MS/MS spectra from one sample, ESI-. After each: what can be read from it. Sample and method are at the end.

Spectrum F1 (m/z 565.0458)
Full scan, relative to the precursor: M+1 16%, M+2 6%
• 323.0289, 100
• 565.0446, 55 [C15H23N2O17P2- (precursor)]
• 78.9597, 24 [O3P-]
• 272.9568, 22
• 158.9259, 21
• 211.0018, 19 [C5H8O7P-]
• 384.9836, 18 [C9H11N2O11P2- (C6H12O6 lost)]
• 96.9693, 13 [H2O4P-]
• 320.9758, 10
• 324.0322, 9
• 241.0133, 8
• 176.9343, 7
• 280.0249, 7
• 230.8591, 5
• 385.9875, 5
• 402.9892, 5
• 305.0167, 5
• 111.0203, 4 [C4H3N2O2-]
• 547.0342, 3
• 324.3301, 3
• 325.0363, 3
• 138.9811, 3 [C2H4O5P-]
• 314.1172, 2
• 476.9086, 2
• 249.7284, 2
• 347.0549, 2
• 273.0120, 2
• 151.9832, 2
• 273.9574, 2
• 323.7066, 2
• 531.9495, 2
• 323.0054, 2
• 280.1158, 2
• 189.9930, 2
• 212.0014, 1
• 260.0454, 1
What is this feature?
Tentative: Uridine diphosphate glucose (C15H24N2O17P2, [M-H]-), O=c1ccn(C2OC(COP(=O)(O)OP(=O)(O)OC3OC(CO)C(O)C(O)C3O)C(O)C2O)c(=O)[nH]1, or a close isomer. Elutes at 1.7 min. Collision energy 15.

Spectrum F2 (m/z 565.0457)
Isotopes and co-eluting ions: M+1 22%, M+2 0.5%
• 323.0268, 100
• 565.0452, 55 [C15H23N2O17P2- (precursor)]
• 78.9590, 20 [O3P-]
• 96.9704, 17 [H2O4P-]
• 384.9868, 14 [C9H11N2O11P2- (C6H12O6 lost)]
• 158.9268, 13
• 272.9575, 11
• 241.0114, 10
• 402.9925, 10
• 320.9746, 8
• 210.9976, 7
• 324.0300, 7
• 384.9800, 6
• 210.0871, 5
• 305.0172, 5
• 452.1117, 4
• 282.8616, 4
• 346.0551, 4
• 447.9988, 4
• 280.0198, 4
• 292.0760, 3
• 404.3480, 3
• 276.9252, 3
• 394.8865, 3
• 414.0350, 3
• 424.3007, 3
• 461.2604, 3
• 432.9926, 3
• 292.0244, 3
• 138.9812, 3
• 186.9554, 3
• 314.0560, 3
• 331.0629, 3
• 332.1109, 3
• 546.0895, 2
• 350.0332, 2
Best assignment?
C15H24N2O17P2, [M-H]-: Uridine diphosphate glucose or an isomer (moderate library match). O=c1ccn(C2OC(COP(=O)(O)OP(=O)(O)OC3OC(CO)C(O)C(O)C3O)C(O)C2O)c(=O)[nH]1. Belongs to Nucleosides, nucleotides, and analogues / Pyrimidine nucleotides. Elutes at 1.4 min. Collision energy 15.

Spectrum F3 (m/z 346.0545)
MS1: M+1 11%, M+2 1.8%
• 134.0471, 100
• 346.0538, 79 [C10H13N5O7P- (precursor)]
• 78.9586, 41 [O3P-]
• 96.9701, 21 [H2O4P-]
• 107.0358, 16
• 210.9980, 10
• 150.9825, 7
• 92.0271, 6
• 163.0959, 6
• 226.1033, 5
• 164.1174, 5
• 174.9800, 5 [C5H4O5P- (C5H9N5O2 lost)]
• 138.9819, 4
• 67.0436, 4
• 135.0516, 3
• 163.1259, 3
• 135.0315, 3
• 338.8177, 3
• 173.1504, 3
• 113.1443, 3
• 151.9806, 2
• 154.1089, 2
• 158.9748, 2
• 76.8759, 2
• 110.0602, 2
• 124.0033, 2
• 98.9718, 2
• 158.9253, 2
• 57.0331, 2
• 179.2099, 2
• 135.0404, 2
• 167.0234, 2
• 237.1599, 2
• 192.9922, 2
• 196.1752, 2
• 198.2423, 2
What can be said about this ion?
Ion formula C10H13N5O7P-; adduct and structure open. Class: Purine nucleotides. Elutes at 1.2 min. Collision energy 15.

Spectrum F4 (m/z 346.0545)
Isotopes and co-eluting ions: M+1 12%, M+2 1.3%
• 346.0542, 100 [C10H13N5O7P- (precursor)]
• 134.0473, 92 [C5H4N5-]
• 78.9596, 67 [O3P-]
• 96.9698, 45 [H2O4P-]
• 211.0012, 28
• 107.0357, 14
• 162.9781, 6
• 152.9957, 6 [C3H6O5P- (C7H7N5O2 lost)]
• 223.2447, 6
• 114.9229, 6
• 192.9873, 6
• 78.0858, 6
• 138.9837, 5
• 135.0556, 5 [C7H7N2O-]
• 166.0142, 5
• 179.0812, 5
• 266.7320, 5
• 148.1340, 5
• 275.7496, 5
• 329.6650, 5
• 315.2004, 5
• 137.9595, 4 [CHNO5P-]
• 59.0159, 4
• 83.0246, 4 [C3H3N2O-]
• 124.0599, 4
• 164.9978, 4
• 278.8395, 4
• 51.0629, 4
• 56.0844, 4
• 134.0797, 4
• 237.0888, 4
• 242.8961, 4
• 263.2709, 4
• 112.8452, 3
• 135.0608, 3
• 70.0221, 3
Identity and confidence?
Ion formula C10H13N5O7P-; adduct and structure open. Elutes at 1.1 min. Collision energy 15.

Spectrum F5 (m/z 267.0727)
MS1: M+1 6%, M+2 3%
• 135.0302, 100 [C4H7O5- (C6H4N4 lost)]
• 80.0243, 28
• 128.0358, 24 [C5H6NO3- (C5H5N3O2 lost)]
• 136.0345, 20
• 108.0226, 16 [C6H4O2-•]
• 267.0726, 13 [C10H11N4O5- (precursor)]
• 167.0235, 9
• 150.0153, 8
• 167.0191, 8
• 125.8972, 7
• 225.0853, 7
• 124.0146, 6 [C4H2N3O2- (C6H9NO3 lost)]
• 196.9473, 5
• 99.0182, 5
• 194.0094, 4
• 196.9570, 4
What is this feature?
Ion C10H11N4O5-, likely [M-H]- of C10H12N4O5; structure open. Elutes at 1.2 min. Collision energy 15.
Chance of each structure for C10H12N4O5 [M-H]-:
Inosine, O=c1nc[nH]c2c1ncn2C1OC(CO)C(O)C1O (0.44)
Allopurinol riboside, OCC1OC(n2ncc3c(O)ncnc32)C(O)C1O (0.05)
O=c1ncn(C2OC(CO)C(O)C2O)c2nc[nH]c12 (0.03)
other (0.48)

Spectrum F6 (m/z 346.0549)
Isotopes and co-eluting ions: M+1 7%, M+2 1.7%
• 134.0477, 100 [C5H4N5-]
• 346.0560, 74 [C10H13N5O7P- (precursor)]
• 78.9595, 45 [O3P-]
• 96.9699, 27 [H2O4P-]
• 211.0010, 24
• 107.0361, 18
• 150.9797, 8
• 135.0505, 6
• 192.9901, 4
• 212.0037, 4
• 138.9798, 3
• 229.1198, 2
• 150.0431, 2
• 173.1167, 2
• 151.9833, 2
• 135.0330, 2
• 103.0404, 1
• 134.0256, 1
• 163.9801, 1
• 108.0399, 1
• 128.0349, 1
• 84.0123, 1
• 92.0258, 1 [C4H2N3-]
• 271.2160, 1
• 78.9942, 1
• 162.9810, 1
• 254.0767, 1
• 140.0354, 1
What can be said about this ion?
Formula C10H14N5O7P, ion [M-H]-. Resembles 3'-AMP (Nc1ncnc2c1ncn2C1OC(CO)C(OP(=O)(O)O)C1O) but not peak for peak; possibly an isomer. Compound class: Ribonucleoside 3'-phosphates. Elutes at 0.9 min. Collision energy 15.

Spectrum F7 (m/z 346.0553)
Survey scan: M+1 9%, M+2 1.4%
• 346.0538, 100 [C10H13N5O7P- (precursor)]
• 134.0474, 74 [C5H4N5-]
• 78.9600, 34 [O3P-]
• 107.0364, 13 [C4H3N4-]
• 96.9699, 13 [H2O4P-]
• 210.9983, 13
• 150.9811, 12
• 164.0259, 11
• 192.9927, 10
• 174.9104, 8
• 135.0294, 5
• 150.9776, 4
• 151.9809, 4
• 212.0074, 4
• 166.0226, 3
• 124.0059, 3
• 68.0241, 3
• 283.9283, 3
• 156.9017, 3
• 136.9193, 3
• 198.8558, 2
• 206.9704, 2
• 241.2306, 2
• 211.2441, 2
• 150.1891, 2
• 229.8471, 2
• 135.0482, 2
• 228.8538, 2
• 186.8648, 2
• 229.9345, 2
• 133.0396, 2
What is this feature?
Ion formula C10H13N5O7P-; adduct and structure open. Class: Purine nucleotides. Elutes at 1.0 min. Collision energy 15.

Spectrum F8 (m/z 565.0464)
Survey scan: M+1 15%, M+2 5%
• 323.0280, 100
• 565.0463, 90 [C15H23N2O17P2- (precursor)]
• 241.0164, 21
• 158.9242, 19
• 78.9596, 17 [O3P-]
• 384.9810, 16
• 272.9571, 15
• 211.0018, 12 [C5H8O7P-]
• 96.9691, 11 [H2O4P-]
• 324.0319, 11
• 150.9782, 7
• 384.9872, 6
• 174.9797, 5 [C5H4O5P-]
• 212.0052, 5
• 273.9598, 5
• 138.9812, 5 [C2H4O5P-]
• 111.0188, 4
• 385.9880, 4
• 442.9312, 4
• 306.0262, 3
• 468.0652, 3
• 429.4187, 3
• 460.5000, 3
• 282.8548, 3
• 135.0577, 3
• 402.9909, 3
• 280.0201, 3
• 306.0752, 3
• 467.9919, 3
• 460.9388, 3
• 324.0253, 3
• 198.9930, 2
• 245.1821, 2
• 260.9987, 2
• 305.0140, 2
• 506.1180, 2
What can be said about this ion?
[M-H]- of C15H24N2O17P2. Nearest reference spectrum Uridine diphosphate glucose, O=c1ccn(C2OC(COP(=O)(O)OP(=O)(O)OC3OC(CO)C(O)C(O)C3O)C(O)C2O)c(=O)[nH]1; the fit is partial, so an isomer is as likely. Elutes at 1.5 min. Collision energy 15.

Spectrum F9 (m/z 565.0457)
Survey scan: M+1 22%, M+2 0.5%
• 323.0276, 100
• 565.0455, 56 [C15H23N2O17P2- (precursor)]
• 384.9823, 18
• 324.0302, 15
• 272.9585, 12
• 78.9585, 8 [O3P-]
• 241.0110, 8
• 158.9240, 8
• 541.8228, 4
• 192.9908, 4
• 111.0211, 4
• 128.0333, 4
• 474.9270, 4
• 367.4298, 3
• 176.9351, 3
• 320.9757, 3
• 151.0234, 3
• 202.0466, 3
• 289.1697, 3
• 479.9402, 3
• 96.9693, 3 [H2O4P-]
• 431.7593, 3
• 322.9833, 3
• 405.0006, 3
• 494.7630, 3
• 172.0110, 2
• 512.8157, 2
• 200.9912, 2
• 323.7646, 2
• 186.0403, 2
• 78.9642, 2
• 128.0377, 2
• 270.1809, 2
• 124.0082, 2
• 400.0099, 2
• 431.0069, 2
Identity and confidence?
Tentative: Uridine diphosphate glucose (C15H24N2O17P2, [M-H]-), O=c1ccn(C2OC(COP(=O)(O)OP(=O)(O)OC3OC(CO)C(O)C(O)C3O)C(O)C2O)c(=O)[nH]1, or a close isomer. Elutes at 1.4 min. Collision energy 15.

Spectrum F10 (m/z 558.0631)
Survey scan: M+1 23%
• 346.0555, 100
• 558.0629, 25 [C15H22N5O14P2- (precursor)]
• 272.9535, 16
• 78.9604, 15
• 96.9697, 11 [H2O4P-]
• 158.9243, 11
• 408.0104, 10
• 347.0550, 9
• 134.0505, 8
• 213.0176, 8
• 300.9077, 6
• 99.0204, 6 [C3H3N2O2-]
• 146.9838, 5
• 429.9917, 5
• 186.8644, 5
• 290.9706, 5
• 343.8664, 4
• 427.8067, 4
• 400.0076, 4
• 336.0067, 4
• 346.8694, 4
• 135.0328, 3
• 233.9486, 3
• 89.0236, 3
• 284.9139, 3
• 325.0330, 3
• 424.9915, 3
• 199.9976, 3
• 346.9416, 3
• 211.0063, 3
• 115.0022, 3
• 274.9579, 3
• 213.0240, 3
• 425.9865, 3
• 468.9452, 3
• 260.8915, 3
Which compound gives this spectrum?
Ion C15H22N5O14P2-, likely [M-H]- of C15H23N5O14P2; structure open. Class: Purine nucleotides. Elutes at 1.1 min. Collision energy 15.
Chance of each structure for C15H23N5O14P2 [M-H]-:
Adenosine 5'-diphosphoribose, Nc1ncnc2c1ncn2C1OC(COP(=O)(O)OP(=O)(O)OCC2OC(O)C(O)C2O)C(O)C1O (0.30)
ribofuranosyl-ADP, Nc1ncnc2c1ncn2C1OC(COP(=O)(O)OP(=O)(O)OC2OC(CO)C(O)C2O)C(O)C1O (0.04)
other (0.66)

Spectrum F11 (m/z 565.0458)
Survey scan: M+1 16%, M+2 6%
• 323.0274, 100
• 565.0446, 78 [C15H23N2O17P2- (precursor)]
• 158.9256, 28
• 241.0141, 19
• 272.9576, 17
• 324.0333, 17
• 211.0029, 12
• 78.9596, 11 [O3P-]
• 384.9840, 9 [C9H11N2O11P2- (C6H12O6 lost)]
• 324.0254, 9
• 96.9704, 7 [H2O4P-]
• 320.9778, 7
• 305.0203, 7
• 325.0264, 6
• 111.0202, 4 [C4H3N2O2-]
• 273.9588, 3
• 222.0705, 3
• 210.0908, 3
• 222.9998, 3
• 499.4721, 3
• 274.9555, 2
• 280.0234, 2 [C8H11NO8P-]
• 119.0368, 2
• 242.0097, 2
• 342.0486, 2
• 341.9765, 2
• 402.9907, 2
• 104.9272, 2
• 556.4620, 2
• 230.8557, 2
• 326.0331, 2
• 379.1191, 2
• 198.9200, 2
• 139.9845, 1
• 155.9596, 1
• 450.9689, 1
Annotation?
[M-H]- of C15H24N2O17P2. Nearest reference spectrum Uridine diphosphate glucose, O=c1ccn(C2OC(COP(=O)(O)OP(=O)(O)OC3OC(CO)C(O)C(O)C3O)C(O)C2O)c(=O)[nH]1; the fit is partial, so an isomer is as likely. (Nucleosides, nucleotides, and analogues > Pyrimidine nucleotides). Elutes at 1.7 min. Collision energy 15.

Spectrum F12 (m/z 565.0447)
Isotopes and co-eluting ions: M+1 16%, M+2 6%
• 323.0275, 100
• 565.0469, 60 [C15H23N2O17P2- (precursor)]
• 384.9855, 13 [C9H11N2O11P2- (C6H12O6 lost)]
• 158.9255, 11
• 96.9689, 11 [H2O4P-]
• 241.0124, 11
• 324.0297, 9
• 210.9999, 7
• 78.9603, 6 [O3P-]
• 272.9532, 5
• 176.9401, 5
• 272.9592, 4
• 280.0269, 4
• 305.0142, 4
• 386.9878, 3
• 385.9844, 3
• 244.8431, 3
• 402.9907, 3
• 174.9794, 3
• 211.0094, 2
• 213.8501, 2
• 241.0200, 2
• 485.0832, 2
• 320.9745, 2
• 111.0210, 2
• 351.8703, 2
• 138.9811, 2
• 449.2339, 2
• 489.2135, 2
• 193.9900, 2
• 325.0253, 2
• 110.0147, 2
• 331.2640, 2
• 152.0372, 2
• 277.0728, 2
• 432.7358, 2
What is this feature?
Formula C15H24N2O17P2, ion [M-H]-. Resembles Uridine diphosphate glucose (C1(O)C(CO)OC(OP(=O)(O)OP(=O)(O)OCC2OC(n3ccc(=O)[nH]c3=O)C(O)C2O)C(O)C1O) but not peak for peak; possibly an isomer. Elutes at 1.9 min. Collision energy 15.

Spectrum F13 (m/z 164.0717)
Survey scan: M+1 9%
• 147.0449, 100 [C9H7O2- (NH3 lost)]
• 103.0574, 28
• 69.0541, 24
• 148.0472, 20
Which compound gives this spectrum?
Ion formula C9H10NO2-; adduct and structure open. Elutes at 1.4 min. Collision energy 15.

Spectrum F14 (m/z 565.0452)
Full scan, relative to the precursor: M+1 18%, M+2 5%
• 323.0285, 100
• 565.0454, 65 [C15H23N2O17P2- (precursor)]
• 384.9843, 23 [C9H11N2O11P2- (C6H12O6 lost)]
• 241.0126, 21 [C6H10O8P-]
• 158.9267, 20
• 78.9590, 18 [O3P-]
• 324.0323, 12
• 211.0021, 11 [C5H8O7P-]
• 96.9707, 9 [H2O4P-]
• 272.9559, 9
• 138.9797, 5 [C2H4O5P-]
• 320.9765, 4
• 223.0015, 4
• 305.0168, 4
• 111.0206, 3 [C4H3N2O2-]
• 280.0205, 3
• 402.9940, 3
• 347.4156, 3
• 355.9557, 2
• 150.9821, 2
• 436.7551, 2
• 168.9922, 2 [C3H6O6P-]
• 309.7227, 2
• 214.0889, 2
• 192.9848, 2
• 200.9880, 2
• 403.9996, 2
• 150.9756, 2
• 243.9996, 2
• 325.0304, 2
• 84.1065, 2
• 448.5144, 2
• 325.0361, 2
• 478.2891, 2
• 280.0268, 2
• 109.0283, 1
Identity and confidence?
[M-H]- of C15H24N2O17P2. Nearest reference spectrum Uridine diphosphate glucose, O=c1ccn(C2OC(COP(=O)(O)OP(=O)(O)OC3OC(CO)C(O)C(O)C3O)C(O)C2O)c(=O)[nH]1; the fit is partial, so an isomer is as likely. Belongs to Pyrimidine nucleotides. Elutes at 1.8 min. Collision energy 15.

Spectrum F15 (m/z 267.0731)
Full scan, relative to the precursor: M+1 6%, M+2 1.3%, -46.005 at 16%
• 135.0317, 100 [C5H3N4O- (C5H8O4 lost)]
• 108.0214, 30 [C4H2N3O- (C6H9NO4 lost)]
• 124.0082, 19
• 92.0255, 13 [C4H2N3- (C6H9NO5 lost)]
• 136.0342, 11
• 78.9600, 11
• 194.8621, 10
• 65.9993, 10 [C3NO-]
• 69.0945, 10
• 233.9330, 8
• 228.8605, 8
• 267.0714, 8 [C10H11N4O5- (precursor)]
• 108.0173, 7
• 138.0909, 7
• 114.0565, 6 [C5H8NO2- (C5H3N3O3 lost)]
• 72.9935, 6 [C2HO3- (C8H10N4O2 lost)]
• 189.1172, 6
• 250.0379, 5
• 176.9286, 5
• 96.9701, 5
• 188.8926, 4
• 236.2543, 4
Best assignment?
Ion formula C10H11N4O5-; adduct and structure open. Elutes at 1.0 min. Collision energy 15.

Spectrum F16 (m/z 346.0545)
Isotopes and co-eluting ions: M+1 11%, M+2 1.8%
• 134.0472, 100
• 346.0544, 87 [C10H13N5O7P- (precursor)]
• 78.9596, 41 [O3P-]
• 96.9697, 27 [H2O4P-]
• 107.0368, 20 [C4H3N4-]
• 135.0502, 7
• 256.0158, 5
• 124.0083, 4
• 211.0023, 4
• 167.0207, 3
• 125.0046, 2
• 210.9974, 2
• 192.9891, 2
• 237.0911, 2
• 313.3899, 2
• 233.9340, 2
• 136.1095, 2
• 166.9902, 2
• 236.9198, 2
• 92.0272, 2
• 247.9659, 2
• 135.0257, 2
• 253.9996, 2
• 50.9190, 2
• 176.0543, 2
• 135.0327, 2
• 119.8402, 1
• 150.9805, 1
Best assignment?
[M-H]- of C10H14N5O7P: adenosine 5'-monophosphate, Nc1ncnc2c1ncn2C1OC(COP(=O)(O)O)C(O)C1O, or an isomer much like it. Elutes at 1.2 min. Collision energy 15.
Chance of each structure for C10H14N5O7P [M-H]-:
adenosine 5'-monophosphate, Nc1ncnc2c1ncn2C1OC(COP(=O)(O)O)C(O)C1O (0.45)
2'-Adenylic acid, Nc1ncnc2c1ncn2C1OC(CO)C(O)C1OP(=O)(O)O (0.07)
9-(5-O-phosphono-ribofuranosyl)-9H-purin-2-amine, Nc1ncc2ncn(C3OC(COP(=O)(O)O)C(O)C3O)c2n1 (0.06)
3'-AMP, Nc1ncnc2c1ncn2C1OC(CO)C(OP(=O)(O)O)C1O (0.06)
7-(5-O-phosphono-ribofuranosyl)-7H-purin-2-amine, N=c1nc2ncn(C3OC(COP(=O)(O)O)C(O)C3O)c2c[nH]1 (0.03)
other (0.33)

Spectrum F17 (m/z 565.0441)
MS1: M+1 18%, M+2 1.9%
• 323.0269, 100
• 565.0436, 41 [C15H23N2O17P2- (precursor)]
• 324.0323, 18
• 158.9251, 16
• 272.9556, 16
• 384.9846, 13 [C9H11N2O11P2- (C6H12O6 lost)]
• 78.9590, 12 [O3P-]
• 192.9908, 8 [C5H6O6P-]
• 241.0137, 8
• 320.9772, 7
• 211.0014, 5
• 384.9917, 5
• 402.9926, 5
• 96.9690, 5 [H2O4P-]
• 111.0218, 3 [C2H8O3P-]
• 293.0327, 3
• 138.9803, 3 [C2H4O5P-]
• 329.0540, 3
• 325.0302, 3
• 161.1531, 2
• 371.9877, 2
• 386.9853, 2
• 505.2378, 2
• 444.0687, 2
• 207.9612, 2
• 174.9798, 2 [C5H4O5P-]
• 416.3757, 2
• 422.3384, 2
• 436.9801, 2
• 431.2152, 2
• 136.0406, 2
• 360.3152, 2
• 427.1963, 2
• 143.0465, 1
• 273.9580, 1
• 164.0347, 1 [C8H6NO3-]
Which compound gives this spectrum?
C15H24N2O17P2, [M-H]-: Uridine diphosphate glucose or an isomer (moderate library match). O=c1ccn(C2OC(COP(=O)(O)OP(=O)(O)OC3OC(CO)C(O)C(O)C3O)C(O)C2O)c(=O)[nH]1. Elutes at 1.6 min. Collision energy 15.

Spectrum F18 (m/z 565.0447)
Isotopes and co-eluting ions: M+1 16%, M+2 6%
• 323.0275, 100
• 565.0430, 49 [C15H23N2O17P2- (precursor)]
• 158.9248, 19
• 96.9694, 15 [H2O4P-]
• 241.0105, 14
• 78.9589, 12 [O3P-]
• 384.9839, 12 [C9H11N2O11P2- (C6H12O6 lost)]
• 272.9568, 10
• 324.0320, 9
• 320.9765, 9
• 280.0224, 9 [C8H11NO8P-]
• 211.0009, 7
• 262.0091, 4
• 376.0087, 3
• 324.0261, 3
• 138.9810, 3
• 264.8035, 3
• 303.0695, 3
• 325.0320, 2
• 343.8896, 2
• 273.7482, 2
• 223.9983, 2
• 294.8517, 2
• 385.9817, 2
• 164.0217, 2
• 200.9416, 2
• 209.0534, 2
• 160.9315, 2
• 307.3528, 2
• 259.0208, 2
• 347.0928, 2
• 435.0126, 2
• 111.0209, 2
• 177.9447, 2
• 269.0360, 2
• 104.9770, 2
Which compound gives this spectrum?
Tentative: Uridine diphosphate glucose (C15H24N2O17P2, [M-H]-), O=c1ccn(C2OC(COP(=O)(O)OP(=O)(O)OC3OC(CO)C(O)C(O)C3O)C(O)C2O)c(=O)[nH]1, or a close isomer. Compound class: Nucleosides, nucleotides, and analogues > Pyrimidine nucleotides. Elutes at 1.9 min. Collision energy 15.

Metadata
Acquired on: Waters SYNAPT G2-S
